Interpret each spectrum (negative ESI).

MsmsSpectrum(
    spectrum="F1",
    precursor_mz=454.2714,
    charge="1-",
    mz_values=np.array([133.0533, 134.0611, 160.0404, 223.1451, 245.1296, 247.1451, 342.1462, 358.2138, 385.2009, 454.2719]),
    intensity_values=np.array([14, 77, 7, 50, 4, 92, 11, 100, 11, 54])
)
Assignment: Likely formula C26H37N3O4 ([M-H]-, ion C26H36N3O4-). Estimated probability 0.98. Energy setting: 27.5.
Assigned peaks: 133.0533 = C8H7NO-• | 134.0611 = C8H8NO- | 160.0404 = C9H6NO2- | 223.1451 = C12H19N2O2- | 245.1296 = C14H17N2O2- | 247.1451 = C14H19N2O2- | 342.1462 = C18H20N3O4- | 358.2138 = C20H28N3O3- | 385.2009 = C21H27N3O4-• | 454.2719 = C26H36N3O4- precursor

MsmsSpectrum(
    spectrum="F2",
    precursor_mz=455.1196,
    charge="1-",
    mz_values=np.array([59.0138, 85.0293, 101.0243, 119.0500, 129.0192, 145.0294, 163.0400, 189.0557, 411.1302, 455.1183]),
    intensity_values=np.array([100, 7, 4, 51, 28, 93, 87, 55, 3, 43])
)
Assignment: Likely formula C20H24O12 ([M-H]-, ion C20H23O12-). Estimated probability 0.76. Energy setting: 27.5.
Assigned peaks: 59.0138 = C2H3O2- | 85.0293 = C4H5O2- | 101.0243 = C4H5O3- | 119.0500 = C8H7O- | 129.0192 = C5H5O4- | 145.0294 = C9H5O2- | 163.0400 = C9H7O3- | 189.0557 = C11H9O3- | 455.1183 = C20H23O12- precursor

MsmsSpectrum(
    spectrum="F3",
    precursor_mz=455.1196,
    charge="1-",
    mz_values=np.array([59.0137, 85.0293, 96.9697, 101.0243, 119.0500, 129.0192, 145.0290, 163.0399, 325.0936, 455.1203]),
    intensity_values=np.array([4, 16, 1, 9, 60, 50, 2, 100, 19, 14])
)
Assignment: Likely formula C20H24O12 ([M-H]-, ion C20H23O12-). Estimated probability 0.98. Energy setting: 27.5.
Assigned peaks: 85.0293 = C4H5O2- | 101.0243 = C4H5O3- | 119.0500 = C8H7O- | 129.0192 = C5H5O4- | 163.0399 = C9H7O3- | 325.0936 = C15H17O8- | 455.1203 = C20H23O12- precursor

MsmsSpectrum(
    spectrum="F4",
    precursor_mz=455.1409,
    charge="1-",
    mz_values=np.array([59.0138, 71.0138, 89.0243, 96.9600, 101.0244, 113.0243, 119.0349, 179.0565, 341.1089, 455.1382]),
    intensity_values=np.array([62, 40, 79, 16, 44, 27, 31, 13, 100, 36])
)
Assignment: Ion formula C17H27O14-; adduct and structure open. Estimated probability 0.98. Energy setting: 27.5.
Assigned peaks: 59.0138 = C2H3O2- | 71.0138 = C3H3O2- | 89.0243 = C3H5O3- | 101.0244 = C4H5O3- | 113.0243 = C5H5O3- | 119.0349 = C4H7O4- | 179.0565 = C6H11O6- | 341.1089 = C12H21O11- | 455.1382 = C17H27O14- precursor

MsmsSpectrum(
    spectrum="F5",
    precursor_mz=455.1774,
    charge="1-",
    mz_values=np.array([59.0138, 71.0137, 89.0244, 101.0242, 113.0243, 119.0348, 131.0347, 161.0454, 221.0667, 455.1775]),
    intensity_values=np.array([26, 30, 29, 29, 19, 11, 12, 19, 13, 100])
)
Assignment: Ion formula C18H31O13-; adduct and structure open. Estimated probability 0.98. Energy setting: 27.5.
Assigned peaks: 59.0138 = C2H3O2- | 71.0137 = C3H3O2- | 89.0244 = C3H5O3- | 101.0242 = C4H5O3- | 113.0243 = C5H5O3- | 119.0348 = C4H7O4- | 131.0347 = C5H7O4- | 161.0454 = C6H9O5- | 221.0667 = C8H13O7- | 455.1775 = C18H31O13- precursor

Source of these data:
Organism listed for the study: Selaginella moellendorffii
MS platform: Q Exactive
Data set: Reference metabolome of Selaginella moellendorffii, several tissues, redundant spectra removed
